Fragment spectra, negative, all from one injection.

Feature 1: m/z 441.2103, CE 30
441.210, 100 = C18H29N6O7- precursor | 313.152, 48 = C13H21N4O5- (loss of C5H8N2O2) | 241.131, 41 = C10H17N4O3- | 145.062, 15 = C5H9N2O3- | 88.040, 13 = C3H6NO2- | 269.163, 10 = C14H23NO4-• | 96.960, 9 | 127.051, 7 = C5H7N2O2- | 223.120, 5 = C10H15N4O2- | 216.099, 5 = C8H14N3O4-
Result: Likely formula C18H30N6O7 ([M-H]-, ion C18H29N6O7-). Class: Polypeptides. Retention 1.6 min.
Structure candidates for C18H30N6O7 [M-H]-, most likely first: CC(N)C(=O)NCC(=O)N1CCCC1C(=O)NC(C)C(=O)NCC(=O)NC(C)C(=O)O (in silico): 6%; CC(NC(=O)CNC(=O)C(C)NC(=O)C1CCCN1C(=O)C(C)NC(=O)CN)C(=O)O (in silico): 4%; something else: 90%

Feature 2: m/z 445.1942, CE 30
185.057, 100 = C7H9N2O4- | 128.035, 44 = C5H6NO3- | 141.067, 9 = C6H9N2O2- | 445.198, 8 = C18H29N4O9- precursor | 183.042, 5 = C7H7N2O4- | 298.141, 4 = C13H20N3O5- (loss of C5H9NO4) | 241.118, 4 | 167.047, 3 | 209.093, 3 | 69.974, 2
Result: Likely formula C18H30N4O9 ([M-H]-, ion C18H29N4O9-). Retention 1.6 min.

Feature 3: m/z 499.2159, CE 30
499.215, 100 = C20H31N6O9- precursor | 481.205, 36 = C20H29N6O8- (loss of H2O) | 185.093, 13 = C8H13N2O3- | 313.153, 10 | 128.035, 10 = C5H6NO3- | 202.084, 9 = C7H12N3O4- | 138.056, 8 = C7H8NO2- | 384.152, 8 = C15H22N5O7- (loss of C5H9NO2) | 127.051, 7 = C5H7N2O2- | 331.126, 7 = C12H19N4O7- (loss of C8H12N2O2)
Result: Likely formula C20H32N6O9 ([M-H]-, ion C20H31N6O9-). Retention 1.7 min.

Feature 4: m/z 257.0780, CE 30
214.072, 100 = C9H12NO5- (loss of HNCO) | 124.040, 25 = C6H6NO2- (loss of C4H7NO4) | 183.077, 5 = C8H11N2O3- (loss of C2H2O3) | 239.069, 5
Result: The ion is C10H13N2O6-. Retention 1.7 min.

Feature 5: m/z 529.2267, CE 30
485.200, 100 = C19H29N6O9- (loss of C2H4O) | 529.226, 79 = C21H33N6O10- precursor | 467.189, 69 = C19H27N6O8- (loss of C2H6O2) | 299.136, 15 = C12H19N4O5- | 511.216, 13 = C21H31N6O9- (loss of H2O) | 167.046, 12 = C7H7N2O3- | 128.035, 11 = C5H6NO3- | 185.093, 10 = C8H13N2O3- | 184.073, 8 = C7H10N3O3- | 241.094, 8 = C9H13N4O4-
Result: The ion is C21H33N6O10-. Retention 1.7 min.

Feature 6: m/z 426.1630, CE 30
396.152, 100 = C16H22N5O7- (loss of CH2O) | 228.099, 23 = C9H14N3O4- (loss of C8H10N2O4) | 277.130, 20 = C13H17N4O3- (loss of C4H7NO5) | 426.162, 17 = C17H24N5O8- precursor | 198.088, 11 = C8H12N3O3- | 184.073, 11 = C7H10N3O3- | 167.046, 11 = C7H7N2O3- | 171.077, 7 = C7H11N2O3- | 185.057, 7 = C7H9N2O4- | 128.035, 7 = C5H6NO3-
Result: Likely formula C17H25N5O8 ([M-H]-, ion C17H24N5O8-). Class: Polypeptides. Retention 1.7 min.
Structure candidates for C17H25N5O8 [M-H]-, most likely first: O=C(O)CNC(=O)C(CO)NC(=O)C1CCCN1C(=O)CNC(=O)C1CCC(=O)N1 (in silico): 16%; O=C(O)CNC(=O)CNC(=O)C1CCCN1C(=O)C(CO)NC(=O)C1CCC(=O)N1 (in silico): 3%; something else: 81%

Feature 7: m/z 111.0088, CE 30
111.009, 100 = C5H3O3- precursor | 67.019, 45 = C4H3O- (loss of CO2) | 41.998, 20 | 83.014, 10 = C4H3O2- (loss of CO) | 40.974, 3
Result: The ion is C5H3O3-. Possibly formed in the source. Retention 1.7 min.

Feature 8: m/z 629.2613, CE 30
629.262, 100 = C26H41N6O10S- precursor | 521.273, 96 = C24H37N6O7- (loss of C2H4O3S) | 128.035, 87 = C5H6NO3- | 614.240, 55 | 261.091, 48 | 479.226, 34 = C21H31N6O7- (loss of C5H10O3S) | 538.238, 26 = C23H34N6O9-• | 264.136, 26 = C13H18N3O3- | 238.120, 22 = C11H16N3O3- | 565.263, 17 = C25H37N6O9- (loss of CH4OS)
Result: Likely formula C26H42N6O10S ([M-H]-, ion C26H41N6O10S-). Class: Polypeptides. Retention 1.7 min.
Structure candidates for C26H42N6O10S [M-H]-, most likely first: CS(=O)CCC(NC(=O)C1CCCN1C(=O)C(CCC(=O)O)NC(=O)C(CCCCN)NC(=O)C1CCC(=O)N1)C(=O)O (in silico): 21%; something else: 79%

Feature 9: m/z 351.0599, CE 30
111.020, 100 = C4H3N2O2- | 239.032, 10 = C7H12O7P- (loss of C4H4N2O2) | 125.001, 4 | 188.113, 1 | 78.959, 1 | 351.059, 1 = C11H16N2O9P- precursor
Result: Likely formula C11H17N2O9P ([M-H]-, ion C11H16N2O9P-). Class: Pyrimidine nucleotides. Retention 1.8 min.

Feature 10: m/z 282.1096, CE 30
74.025, 100 = C2H4NO2- | 141.067, 49 = C6H9N2O2- (loss of C6H7NO3) | 282.111, 18 = C12H16N3O5- precursor | 181.098, 16 = C9H13N2O2- (loss of C3H3NO3) | 163.088, 10 = C9H11N2O- (loss of C3H5NO4) | 238.120, 7 = C11H16N3O3- (loss of CO2) | 171.078, 7 = C7H11N2O3- (loss of C5H5NO2) | 150.042, 7 | 82.030, 6 = C4H4NO- | 112.040, 6 = C5H6NO2- (loss of C7H10N2O3)
Result: Likely formula C12H17N3O5 ([M-H]-, ion C12H16N3O5-). Class: Carboxylic acids and derivatives. Retention 1.8 min.
Structure candidates for C12H17N3O5 [M-H]-, most likely first: O=C(O)CNC(=O)C1CCCN1C(=O)C1CCC(=O)N1 (in silico): 22%; something else: 78%

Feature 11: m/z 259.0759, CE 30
216.070, 100 = C9H14NO3S- (loss of HNCO) | 163.088, 72 = C9H11N2O- (loss of CH4O3S) | 259.076, 42 = C10H15N2O4S- precursor | 154.069, 40 = C8H12NS- (loss of C2H3NO4) | 137.043, 39 = C8H9S- (loss of C2H6N2O4) | 155.053, 38 = C8H11OS- (loss of C2H4N2O3) | 198.060, 24 = C9H12NO2S- (loss of CH3NO2) | 74.007, 17 = C2H4NS- (loss of C8H11NO4) | 187.109, 17 = C8H15N2O3- (loss of C2OS) | 111.027, 14 = C6H7S- (loss of C4H8N2O4)
Result: The ion is C10H15N2O4S-. Class: Biotin and derivatives. Retention 1.8 min.

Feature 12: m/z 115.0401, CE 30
73.029, 100 = C3H5O2- (loss of C2H2O) | 99.009, 12 = C4H3O3- (loss of CH4) | 59.014, 11 = C2H3O2- (loss of C3H4O) | 71.014, 7 = C3H3O2- (loss of C2H4O) | 71.050, 6 = C4H7O- (loss of CO2) | 87.009, 2 | 75.009, 2 | 55.019, 1 | 44.998, 1 | 89.024, 1
Result: Likely formula C5H8O3 ([M-H]-, ion C5H7O3-). Retention 1.8 min.
Structure candidates for C5H8O3 [M-H]-, most likely first: 3-hydroxypentane-2,4-dione, CC(=O)C(O)C(C)=O: 7%; 2-hydroxyprop-2-enyl acetate, C=C(O)COC(C)=O: 4%; something else: 89%

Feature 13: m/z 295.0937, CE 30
180.067, 100 = C9H10NO3- (loss of C4H5NO3) | 113.036, 32 = C4H5N2O2- (loss of C9H10O4) | 191.083, 27 = C10H11N2O2- (loss of C3H4O4) | 233.092, 24 = C12H13N2O3- (loss of CH2O3) | 216.067, 23 = C12H10NO3- (loss of CH5NO3) | 127.052, 21 = C5H7N2O2- (loss of C8H8O4) | 277.082, 19 = C13H13N2O5- (loss of H2O) | 163.041, 9 = C9H7O3- (loss of C4H8N2O3) | 126.044, 8 | 259.076, 8
Result: The ion is C13H15N2O6-. Class: Carboxylic acids and derivatives. Retention 1.8 min.

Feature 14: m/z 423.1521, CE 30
128.035, 100 = C5H6NO3- | 294.109, 95 = C13H16N3O5- (loss of C5H7NO3) | 423.151, 35 = C18H23N4O8- precursor | 131.046, 30 = C4H7N2O3- | 146.046, 25 = C5H8NO4- | 202.052, 16 = C11H8NO3- | 170.058, 15 = C6H8N3O3- | 379.164, 13 | 130.062, 8 = C4H8N3O2- | 180.067, 7 = C9H10NO3-
Result: The ion is C18H23N4O8-. Class: Polypeptides. Retention 1.8 min.

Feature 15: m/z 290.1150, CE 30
184.073, 100 = C7H10N3O3- (loss of C7H6O) | 113.036, 40 = C4H5N2O2- (loss of C10H11NO2) | 290.116, 20 = C14H16N3O4- precursor | 125.035, 20 = C5H5N2O2- (loss of C9H11NO2) | 219.077, 11 = C11H11N2O3- (loss of C3H5NO) | 155.952, 8 | 199.942, 7 | 167.046, 4 = C7H7N2O3- (loss of C7H9NO) | 196.072, 4 | 184.051, 4
Result: Likely formula C14H17N3O4 ([M-H]-, ion C14H16N3O4-). Class: Carboxylic acids and derivatives. Retention 1.8 min.
Structure candidates for C14H17N3O4 [M-H]-, most likely first: NC(=O)CCC1NC(=O)C(Cc2ccc(O)cc2)NC1=O (in silico): 20%; something else: 80%

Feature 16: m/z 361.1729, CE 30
317.147, 100 = C12H21N4O6- (loss of C2H4O) | 243.147, 20 = C10H19N4O3- (loss of C4H6O4) | 287.136, 18 = C11H19N4O5- (loss of C3H6O2) | 103.051, 12 = C3H7N2O2- | 116.072, 11 = C5H10NO2- | 299.137, 10 | 186.125, 10 = C8H16N3O2- (loss of C6H9NO5) | 211.001, 8 | 143.046, 8 = C5H7N2O3- | 173.094, 7 = C7H13N2O3- (loss of C7H12N2O4)
Result: The ion is C14H25N4O7-. Class: Polypeptides. Retention 1.9 min.

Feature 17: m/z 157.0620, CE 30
157.062, 100 = C6H9N2O3- precursor | 41.998, 70 = CNO- (loss of C5H9NO2) | 114.056, 68 = C5H8NO2- (loss of HNCO) | 89.024, 37 = C3H5O3- (loss of C3H4N2) | 83.061, 15 = C4H7N2- (loss of C2H2O3) | 85.077, 11 = C4H9N2- (loss of C2O3) | 115.004, 6 | 113.061, 6 | 114.020, 5 = C4H4NO3- (loss of C2H5N) | 79.898, 4
Result: The ion is C6H9N2O3-. Class: Carboxylic acids and derivatives. Retention 1.9 min.

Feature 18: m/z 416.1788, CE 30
202.083, 100 = C7H12N3O4- | 253.083, 95 = C11H13N2O5- (loss of C5H13N3O3) | 184.073, 69 = C7H10N3O3- | 213.089, 37 = C9H13N2O4- | 98.025, 26 = C4H4NO2- | 128.035, 23 = C5H6NO3- | 116.072, 22 = C5H10NO2- | 144.078, 22 = C5H10N3O2- | 127.052, 20 = C5H7N2O2- | 299.101, 17 = C11H15N4O6- (loss of C5H11NO2)
Result: The ion is C16H26N5O8-. Retention 1.9 min.

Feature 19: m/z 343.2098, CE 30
343.209, 100 = C14H27N6O4- precursor | 326.184, 72 = C14H24N5O4- (loss of NH3) | 130.087, 65 = C6H12NO2- | 257.199, 55 = C12H25N4O2- (loss of C2H2N2O2) | 228.171, 48 = C11H22N3O2- (loss of C3H5N3O2) | 114.020, 21 = C4H4NO3- | 301.189, 16 = C13H25N4O4- (loss of CH2N2) | 143.119, 12 = C7H15N2O- | 131.046, 12 = C4H7N2O3- | 96.009, 12 = C4H2NO2-
Result: Likely formula C14H28N6O4 ([M-H]-, ion C14H27N6O4-). Retention 1.9 min.

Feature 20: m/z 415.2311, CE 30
128.035, 100 = C5H6NO3- | 241.119, 84 = C11H17N2O4- (loss of C6H14N4O2) | 284.136, 56 = C11H18N5O4- (loss of C6H13NO2) | 173.104, 38 = C6H13N4O2- | 130.087, 35 = C6H12NO2- | 415.234, 24 = C17H31N6O6- precursor | 197.130, 13 = C10H17N2O2- | 397.220, 11 = C17H29N6O5- (loss of H2O) | 353.232, 8 | 242.117, 8
Result: The ion is C17H31N6O6-. Class: Polypeptides. Retention 1.9 min.

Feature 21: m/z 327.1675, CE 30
226.156, 100 = C11H20N3O2- (loss of C3H3NO3) | 74.025, 78 = C2H4NO2- | 327.168, 67 = C14H23N4O5- precursor | 252.136, 43 = C12H18N3O3- (loss of C2H5NO2) | 129.104, 12 = C6H13N2O- (loss of C8H10N2O4) | 155.082, 12 = C7H11N2O2- (loss of C7H12N2O3) | 283.177, 12 = C13H23N4O3- (loss of CO2) | 153.068, 11 = C7H9N2O2- (loss of C7H14N2O3) | 173.093, 9 = C7H13N2O3- (loss of C7H10N2O2) | 212.141, 8 = C10H18N3O2- (loss of C4H5NO3)
Result: The ion is C14H23N4O5-. Class: Polypeptides. Retention 2.0 min.

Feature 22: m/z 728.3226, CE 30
684.296, 100 = C36H39FN7O6- (loss of C2H4O) | 654.285, 57 | 728.320, 28 = C38H43FN7O7- precursor | 666.281, 24 = C36H38N6O7-• | 468.222, 16 | 469.206, 13 = C30H28FNO3-• | 338.148, 11 = C11H21FN5O6- | 315.131, 10 | 627.269, 9 | 184.073, 8 = C7H10N3O3-
Result: Level 4: C38H43FN7O7-. Retention 2.0 min.

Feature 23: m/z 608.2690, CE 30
608.268, 100 = C26H38N7O10- precursor | 420.189, 41 | 153.067, 19 = C7H9N2O2- | 266.115, 18 = C12H16N3O4- | 187.072, 17 = C7H11N2O4- | 143.083, 10 = C6H11N2O2- | 110.025, 9 = C5H4NO2- | 284.125, 8 = C12H18N3O5- | 74.025, 6 = C2H4NO2- | 454.195, 6 = C19H28N5O8- (loss of C7H10N2O2)
Result: The ion is C26H38N7O10-. Retention 2.0 min.

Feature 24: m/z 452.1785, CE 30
264.099, 100 = C12H14N3O4- (loss of C7H12N2O4) | 452.178, 68 = C19H26N5O8- precursor | 187.072, 19 = C7H11N2O4- | 284.126, 13 = C12H18N3O5- (loss of C7H8N2O3) | 143.083, 11 = C6H11N2O2- | 167.047, 9 = C7H7N2O3- | 127.051, 8 = C5H7N2O2- | 74.025, 7 = C2H4NO2- | 264.134, 5 = C13H18N3O3- (loss of C6H8N2O5) | 298.927, 3
Result: Likely formula C19H27N5O8 ([M-H]-, ion C19H26N5O8-). Class: Polypeptides. Retention 2.0 min.
Structure candidates for C19H27N5O8 [M-H]-, most likely first: O=C(O)CNC(=O)C1CC(O)CN1C(=O)C1CCCN1C(=O)CNC(=O)C1CCC(=O)N1 (in silico): 19%; something else: 81%

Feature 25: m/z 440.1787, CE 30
410.168, 100 = C17H24N5O7- (loss of CH2O) | 440.177, 55 = C18H26N5O8- precursor | 171.077, 25 = C7H11N2O3- | 198.089, 17 = C8H12N3O3- | 127.051, 17 = C5H7N2O2- | 181.061, 14 = C8H9N2O3- | 201.088, 12 = C8H13N2O4- | 335.136, 10 = C15H19N4O5- (loss of C3H7NO3) | 252.136, 9 | 256.095, 9
Result: Likely formula C18H27N5O8 ([M-H]-, ion C18H26N5O8-). Class: Polypeptides. Retention 2.0 min.
Structure candidates for C18H27N5O8 [M-H]-, most likely first: CC(NC(=O)C1CCC(=O)N1)C(=O)NCC(=O)N1CCCC1C(=O)NC(CO)C(=O)O (in silico): 15%; CC(NC(=O)C1CCC(=O)N1)C(=O)N1CCCC1C(=O)NCC(=O)NC(CO)C(=O)O (in silico): 7%; something else: 78%

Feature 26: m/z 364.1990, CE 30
114.056, 100 = C5H8NO2- | 205.146, 53 = C11H17N4- (loss of C6H9NO4) | 249.136, 38 = C12H17N4O2- (loss of C5H9NO2) | 169.098, 24 = C8H13N2O2- (loss of C9H13N3O2) | 320.209, 14 = C16H26N5O2- (loss of CO2) | 67.030, 12 = C3H3N2- | 364.200, 10 = C17H26N5O4- precursor | 240.171, 6 = C12H22N3O2- (loss of C5H4N2O2) | 178.135, 5 = C10H16N3- (loss of C7H10N2O4) | 233.104, 3
Result: The ion is C17H26N5O4-. Retention 2.0 min.

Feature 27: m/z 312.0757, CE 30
276.100, 100 = C13H14N3O4- (loss of HCl) | 170.057, 49 = C6H8N3O3- (loss of C7H7ClO) | 269.893, 21 | 87.120, 19
Result: The ion is C13H15ClN3O4-. Retention 2.0 min.

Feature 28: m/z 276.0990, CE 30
170.057, 100 = C6H8N3O3- (loss of C7H6O) | 276.099, 27 = C13H14N3O4- precursor | 153.030, 14 = C6H5N2O3- (loss of C7H9NO) | 113.072, 12 = C5H9N2O- (loss of C8H5NO3) | 152.047, 7 = C6H6N3O2- (loss of C7H8O2) | 162.056, 6 = C9H8NO2- (loss of C4H6N2O2) | 186.023, 5 | 233.131, 5 | 127.051, 5 = C5H7N2O2- (loss of C8H7NO2) | 96.009, 4 = C4H2NO2- (loss of C9H12N2O2)
Result: The ion is C13H14N3O4-. Class: Carboxylic acids and derivatives. Retention 2.0 min.

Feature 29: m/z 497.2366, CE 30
453.210, 100 = C19H29N6O7- (loss of C2H4O) | 171.077, 23 = C7H11N2O3- | 497.238, 19 = C21H33N6O8- precursor | 241.131, 14 = C10H17N4O3- | 170.094, 7 = C7H12N3O2- | 224.105, 7 = C10H14N3O3- | 352.200, 6 | 299.137, 6 = C12H19N4O5- (loss of C9H14N2O3) | 184.109, 5 = C8H14N3O2- | 396.192, 5
Result: Likely formula C21H34N6O8 ([M-H]-, ion C21H33N6O8-). Class: Polypeptides. Retention 2.0 min.

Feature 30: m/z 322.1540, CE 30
286.177, 100 = C13H24N3O4- (loss of HCl) | 88.040, 42 = C3H6NO2- | 197.130, 4 = C10H17N2O2- (loss of C3H8ClNO2) | 242.188, 4 | 286.137, 3 | 226.955, 2 | 211.000, 2 | 225.935, 2 | 249.061, 1 | 78.959, 1
Result: Likely formula C13H25N3O4 ([M+Cl]-, ion C13H25ClN3O4-). Retention 2.1 min.
Structure candidates for C13H25N3O4 [M+Cl]-, most likely first: Val-Val-Ala, CC(NC(=O)C(NC(=O)C(N)C(C)C)C(C)C)C(=O)O: 13%; something else: 87%

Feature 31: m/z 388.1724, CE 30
128.035, 100 = C5H6NO3- | 146.046, 51 = C5H8NO4- | 388.172, 17 = C16H26N3O8- precursor | 241.119, 12 = C11H17N2O4- (loss of C5H9NO4) | 259.130, 12 = C11H19N2O5- (loss of C5H7NO3) | 370.162, 8 = C16H24N3O7- (loss of H2O) | 213.088, 7 = C9H13N2O4- (loss of C7H13NO4) | 240.135, 5 = C11H18N3O3- (loss of C5H8O5) | 130.087, 5 = C6H12NO2- | 239.067, 5 = C10H11N2O5- (loss of C6H15NO3)
Result: Likely formula C16H27N3O8 ([M-H]-, ion C16H26N3O8-). Retention 2.1 min.

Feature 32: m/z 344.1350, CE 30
164.072, 100 = C9H10NO2- (loss of C6H12O6) | 89.024, 12 = C3H5O3- | 59.014, 9 = C2H3O2- | 147.045, 6 = C9H7O2- (loss of C6H15NO6) | 119.035, 4 = C4H7O4- | 278.115, 4 | 71.014, 4 | 101.025, 3 | 113.024, 3 | 228.171, 2
Result: The ion is C15H22NO8-. Retention 2.1 min.

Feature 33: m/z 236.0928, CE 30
164.072, 100 = C9H10NO2- (loss of C3H4O2) | 147.045, 21 = C9H7O2- (loss of C3H7NO2) | 101.941, 6 | 145.931, 5 | 72.009, 4 = C2H2NO2- (loss of C10H12O2) | 165.076, 2
Result: The ion is C12H14NO4-. Class: Carboxylic acids and derivatives. Retention 2.1 min.

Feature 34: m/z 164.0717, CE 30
147.045, 100 = C9H7O2- (loss of NH3) | 164.072, 93 = C9H10NO2- precursor | 72.009, 29 = C2H2NO2- (loss of C7H8) | 103.055, 11 = C8H7- (loss of CH3NO2) | 91.055, 4 = C7H7- (loss of C2H3NO2)
Result: Best structure, with high confidence: Phenylalanine, NC(Cc1ccccc1)C(=O)O (C9H11NO2, [M-H]-). Class: Carboxylic acids and derivatives. Retention 2.1 min.
Structure candidates for C9H11NO2 [M-H]-, most likely first: Phenylalanine, NC(Cc1ccccc1)C(=O)O: 97%; something else: 3%

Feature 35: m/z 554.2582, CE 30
510.232, 100 = C21H32N7O8- (loss of C2H4O) | 298.151, 11 | 554.251, 11 | 242.115, 8 | 228.099, 8 = C9H14N3O4- | 210.089, 7 = C9H12N3O3- | 224.104, 7 = C10H14N3O3- | 241.131, 7 = C10H17N4O3- | 524.246, 7 = C22H34N7O8- (loss of CH2O) | 396.188, 6 = C17H26N5O6- (loss of C6H10N2O3)
Result: Likely formula C23H37N7O9 ([M-H]-, ion C23H36N7O9-). Class: Polypeptides. Retention 2.1 min.

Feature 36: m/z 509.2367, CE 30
509.237, 100 = C22H33N6O8- precursor | 185.093, 45 = C8H13N2O3- | 110.025, 20 = C5H4NO2- | 153.067, 18 = C7H9N2O2- | 420.188, 17 = C19H26N5O6- (loss of C3H7NO2) | 355.162, 12 = C15H23N4O6- (loss of C7H10N2O2) | 88.040, 12 = C3H6NO2- | 114.056, 7 = C5H8NO2- | 341.142, 5 = C9H21N6O8- (loss of C13H12) | 491.228, 4
Result: The ion is C22H33N6O8-. Retention 2.1 min.

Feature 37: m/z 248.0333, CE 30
152.035, 100 = C7H6NO3- (loss of C2H5ClO2) | 212.056, 85 = C9H10NO5- (loss of HCl) | 149.061, 12 = C9H9O2- (loss of H2ClNO3) | 108.045, 6 = C6H6NO- (loss of C3H5ClO4)
Result: The ion is C9H11ClNO5-. Retention 2.2 min.

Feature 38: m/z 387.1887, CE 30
258.146, 100 = C11H20N3O4- (loss of C5H7NO3) | 128.035, 95 = C5H6NO3- | 387.188, 41 = C16H27N4O7- precursor | 146.046, 30 = C5H8NO4- | 343.197, 21 | 145.063, 17 = C5H9N2O3- | 102.056, 15 = C4H8NO2- | 130.087, 14 = C6H12NO2- | 196.146, 14 | 140.072, 10 = C7H10NO2-
Result: The ion is C16H27N4O7-. Class: Polypeptides. Retention 2.3 min.

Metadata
Species: Lacticaseibacillus casei
Instrument: Thermo Orbitrap Exploris 120
Preparation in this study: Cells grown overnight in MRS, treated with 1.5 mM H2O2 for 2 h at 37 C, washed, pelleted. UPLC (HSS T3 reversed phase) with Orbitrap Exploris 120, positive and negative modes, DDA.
Time: 2 hours
Dose: 1.5 mM
Genotype: wild type
Material: bacterial cells
Medium: MRS
Treatment: hydrogen peroxide oxidative stress
Method: negative ion mode, reversed phase
Data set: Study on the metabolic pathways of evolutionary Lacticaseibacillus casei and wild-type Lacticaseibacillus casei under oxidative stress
